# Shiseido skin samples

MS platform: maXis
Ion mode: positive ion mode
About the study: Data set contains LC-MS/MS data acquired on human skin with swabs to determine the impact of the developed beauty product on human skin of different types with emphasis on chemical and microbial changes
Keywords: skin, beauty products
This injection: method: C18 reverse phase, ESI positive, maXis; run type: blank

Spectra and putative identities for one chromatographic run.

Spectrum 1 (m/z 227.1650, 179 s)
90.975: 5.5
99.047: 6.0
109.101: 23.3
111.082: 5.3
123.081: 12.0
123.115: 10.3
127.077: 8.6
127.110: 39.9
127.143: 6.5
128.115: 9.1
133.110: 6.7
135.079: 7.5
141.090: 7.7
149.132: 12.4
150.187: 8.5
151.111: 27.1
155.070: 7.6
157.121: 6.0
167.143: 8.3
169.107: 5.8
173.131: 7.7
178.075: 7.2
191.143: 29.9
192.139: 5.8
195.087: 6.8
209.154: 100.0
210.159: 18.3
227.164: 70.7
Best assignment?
Ion formula C13H23O3+; adduct and structure open.
Fragment ions: m/z 227.164 C13H23O3+ (precursor) | m/z 209.154 C13H21O2+ | m/z 191.143 C13H19O+ | m/z 173.131 C13H17+ | m/z 167.143 C11H19O+ | m/z 157.121 C9H17O2+ | m/z 155.070 C8H11O3+ | m/z 151.111 C10H15O+ | m/z 149.132 C11H17+ | m/z 141.090 C8H13O2+ | m/z 127.110 C8H15O+ | m/z 127.077 C7H11O2+ | m/z 123.081 C8H11O+ | m/z 109.101 C8H13+

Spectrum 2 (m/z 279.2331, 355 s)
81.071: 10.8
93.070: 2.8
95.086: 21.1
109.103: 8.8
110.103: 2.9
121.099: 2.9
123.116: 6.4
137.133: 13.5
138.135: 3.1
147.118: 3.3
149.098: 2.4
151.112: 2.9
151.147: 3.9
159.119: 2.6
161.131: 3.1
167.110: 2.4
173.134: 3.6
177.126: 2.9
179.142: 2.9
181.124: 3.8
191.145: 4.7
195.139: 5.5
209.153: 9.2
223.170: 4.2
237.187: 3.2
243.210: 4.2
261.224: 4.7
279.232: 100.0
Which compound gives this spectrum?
C18H30O2, [M+H]+: FA 18:3 or an isomer (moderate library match).
Fragment ions: m/z 279.232 C18H31O2+ (precursor) | m/z 261.224 C18H29O+ | m/z 243.210 C18H27+ | m/z 237.187 C15H25O2+ | m/z 223.170 C14H23O2+ | m/z 209.153 C13H21O2+ | m/z 195.139 C12H19O2+ | m/z 191.145 C13H19O+ | m/z 181.124 C11H17O2+ | m/z 179.142 C12H19O+ | m/z 177.126 C12H17O+ | m/z 161.131 C12H17+ | m/z 151.147 C11H19+ | m/z 151.112 C10H15O+ | m/z 147.118 C11H15+ | m/z 137.133 C10H17+ | m/z 123.116 C9H15+ | m/z 109.103 C8H13+ | m/z 95.086 C7H11+ | m/z 93.070 C7H9+ | m/z 81.071 C6H9+

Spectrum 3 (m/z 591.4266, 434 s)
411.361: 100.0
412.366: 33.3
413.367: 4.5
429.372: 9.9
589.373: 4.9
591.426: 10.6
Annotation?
C35H59O7+; most likely C35H58O7 as [M+H]+. No structure assigned.
Structure candidates for C35H58O7 [M+H]+, most likely first: CCC(CCC(C)C1CCC2C3C(=O)C=C4CC(OC5OC(CO)C(O)C(O)C5O)CCC4(C)C3CCC12C)C(C)C (0.47) | not listed (0.53)
Fragment ions: m/z 591.426 C35H59O7+ (precursor) | m/z 429.372 C29H49O2+ | m/z 411.361 C29H47O+

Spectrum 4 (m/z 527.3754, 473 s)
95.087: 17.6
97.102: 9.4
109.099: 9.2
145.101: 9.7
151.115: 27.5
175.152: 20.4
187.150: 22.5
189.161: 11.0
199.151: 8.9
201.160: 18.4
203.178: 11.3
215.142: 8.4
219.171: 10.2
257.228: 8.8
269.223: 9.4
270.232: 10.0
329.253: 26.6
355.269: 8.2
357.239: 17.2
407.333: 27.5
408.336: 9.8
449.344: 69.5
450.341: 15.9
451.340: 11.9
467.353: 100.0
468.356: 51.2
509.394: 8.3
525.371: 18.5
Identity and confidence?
Ion formula C33H51O5+; adduct and structure open.
Structure candidates for C33H50O5 [M+H]+, most likely first: COC(=O)C12CCC3(C)C(=CCC4C5(C)CCC(=O)C(C)(C)C5CCC43C)C1CC(C)(C)C(OC(C)=O)C2 (0.06) | COC(=O)C12CCC(C)=C(C=CC34OC3(C)CCC3C(C)(C)C(OC(C)=O)CCC34C)C1CC(C)(C)CC2 (0.05) | not listed (0.89)
Fragment ions: m/z 467.353 C31H47O3+ | m/z 451.340 C27H47O5+ | m/z 449.344 C31H45O2+ | m/z 407.333 C29H43O+ | m/z 357.239 C23H33O3+ | m/z 257.228 C19H29+ | m/z 215.142 C15H19O+ | m/z 203.178 C15H23+ | m/z 187.150 C14H19+ | m/z 145.101 C11H13+ | m/z 97.102 C7H13+ | m/z 95.087 C7H11+

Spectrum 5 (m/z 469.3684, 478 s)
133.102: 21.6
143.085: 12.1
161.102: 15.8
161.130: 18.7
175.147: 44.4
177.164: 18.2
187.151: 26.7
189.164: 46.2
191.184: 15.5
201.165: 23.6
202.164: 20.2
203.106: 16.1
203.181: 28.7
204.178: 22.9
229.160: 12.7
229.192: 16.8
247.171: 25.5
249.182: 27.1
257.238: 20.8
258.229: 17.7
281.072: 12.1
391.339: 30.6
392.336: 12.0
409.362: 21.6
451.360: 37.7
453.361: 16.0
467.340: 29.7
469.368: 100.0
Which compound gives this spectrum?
Ion formula C31H49O3+; adduct and structure open.
Fragment ions: m/z 469.368 C31H49O3+ (precursor) | m/z 451.360 C31H47O2+ | m/z 391.339 C29H43+ | m/z 249.182 C16H25O2+ | m/z 247.171 C16H23O2+ | m/z 229.160 C16H21O+ | m/z 203.181 C15H23+ | m/z 203.106 C13H15O2+ | m/z 201.165 C15H21+ | m/z 189.164 C14H21+ | m/z 177.164 C13H21+ | m/z 175.147 C13H19+ | m/z 143.085 C11H11+ | m/z 133.102 C10H13+

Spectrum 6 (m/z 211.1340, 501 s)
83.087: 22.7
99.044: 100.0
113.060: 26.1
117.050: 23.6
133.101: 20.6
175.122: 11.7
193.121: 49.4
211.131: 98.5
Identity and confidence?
C12H19O3+; most likely C12H18O3 as [M+H]+. No structure assigned.
Fragment ions: m/z 211.131 C12H19O3+ (precursor) | m/z 193.121 C12H17O2+ | m/z 133.101 C10H13+ | m/z 113.060 C6H9O2+ | m/z 99.044 C5H7O2+ | m/z 83.087 C6H11+

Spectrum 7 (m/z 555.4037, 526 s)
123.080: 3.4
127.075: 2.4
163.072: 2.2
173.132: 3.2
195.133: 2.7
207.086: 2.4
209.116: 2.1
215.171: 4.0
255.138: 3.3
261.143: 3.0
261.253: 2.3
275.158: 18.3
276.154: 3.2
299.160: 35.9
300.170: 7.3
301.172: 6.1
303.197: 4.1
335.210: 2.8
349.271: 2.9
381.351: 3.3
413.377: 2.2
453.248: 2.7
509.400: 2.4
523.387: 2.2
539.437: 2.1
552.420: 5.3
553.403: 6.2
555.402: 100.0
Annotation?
Ion formula C33H56NaO5+; adduct and structure open. Another ion of the same compound would help confirm this.
Fragment ions: m/z 555.402 C33H56NaO5+ (precursor) | m/z 509.400 C32H54NaO3+ | m/z 299.160 C17H24NaO3+ | m/z 195.133 C10H20NaO2+ | m/z 173.132 C13H17+ | m/z 163.072 C8H12NaO2+ | m/z 127.075 C7H11O2+

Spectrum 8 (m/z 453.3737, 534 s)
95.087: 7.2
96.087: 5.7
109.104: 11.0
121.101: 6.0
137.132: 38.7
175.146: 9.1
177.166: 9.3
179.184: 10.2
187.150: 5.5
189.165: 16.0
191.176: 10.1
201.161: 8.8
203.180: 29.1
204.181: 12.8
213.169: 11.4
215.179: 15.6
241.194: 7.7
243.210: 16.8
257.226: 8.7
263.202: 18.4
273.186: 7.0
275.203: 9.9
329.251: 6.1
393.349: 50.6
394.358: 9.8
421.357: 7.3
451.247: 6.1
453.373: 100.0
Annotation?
Ion formula C31H49O2+; adduct and structure open.
Structure candidates for C31H48O2 [M+H]+, most likely first: COC(=O)C12CCC(C)(C)CC1C1=CCC3C4(C)CC=CC(C)(C)C4CCC3(C)C1(C)CC2 (0.17) | COC(=O)C12CCC(C)(C)CC1C1=CCC3C4(C)CCC(=C(C)C)C4CCC3(C)C1(C)CC2 (0.11) | COC(=O)C12CCC(C)(C)CC1C1=CCC3C4(C)CCC(C)C(C)=C4CCC3(C)C1(C)CC2 (0.05) | not listed (0.67)
Fragment ions: m/z 453.373 C31H49O2+ (precursor) | m/z 393.349 C29H45+ | m/z 329.251 C22H33O2+ | m/z 275.203 C18H27O2+ | m/z 273.186 C18H25O2+ | m/z 263.202 C17H27O2+ | m/z 257.226 C19H29+ | m/z 243.210 C18H27+ | m/z 241.194 C18H25+ | m/z 215.179 C16H23+ | m/z 203.180 C15H23+ | m/z 189.165 C14H21+ | m/z 187.150 C14H19+ | m/z 137.132 C10H17+ | m/z 121.101 C9H13+ | m/z 95.087 C7H11+

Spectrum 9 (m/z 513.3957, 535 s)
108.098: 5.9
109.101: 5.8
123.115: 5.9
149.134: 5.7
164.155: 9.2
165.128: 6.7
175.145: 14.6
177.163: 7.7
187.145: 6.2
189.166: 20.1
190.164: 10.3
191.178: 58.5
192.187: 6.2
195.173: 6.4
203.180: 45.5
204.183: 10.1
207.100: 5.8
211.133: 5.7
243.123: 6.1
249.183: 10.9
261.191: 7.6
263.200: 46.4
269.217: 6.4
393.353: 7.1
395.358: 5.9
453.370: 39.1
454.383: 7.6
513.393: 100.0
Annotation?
Ion formula C33H53O4+; adduct and structure open.
Fragment ions: m/z 513.393 C33H53O4+ (precursor) | m/z 453.370 C31H49O2+ | m/z 393.353 C29H45+ | m/z 263.200 C17H27O2+ | m/z 249.183 C16H25O2+ | m/z 211.133 C12H19O3+ | m/z 207.100 C12H15O3+ | m/z 203.180 C15H23+ | m/z 195.173 C13H23O+ | m/z 191.178 C14H23+ | m/z 189.166 C14H21+ | m/z 177.163 C13H21+ | m/z 165.128 C11H17O+ | m/z 149.134 C11H17+ | m/z 109.101 C8H13+
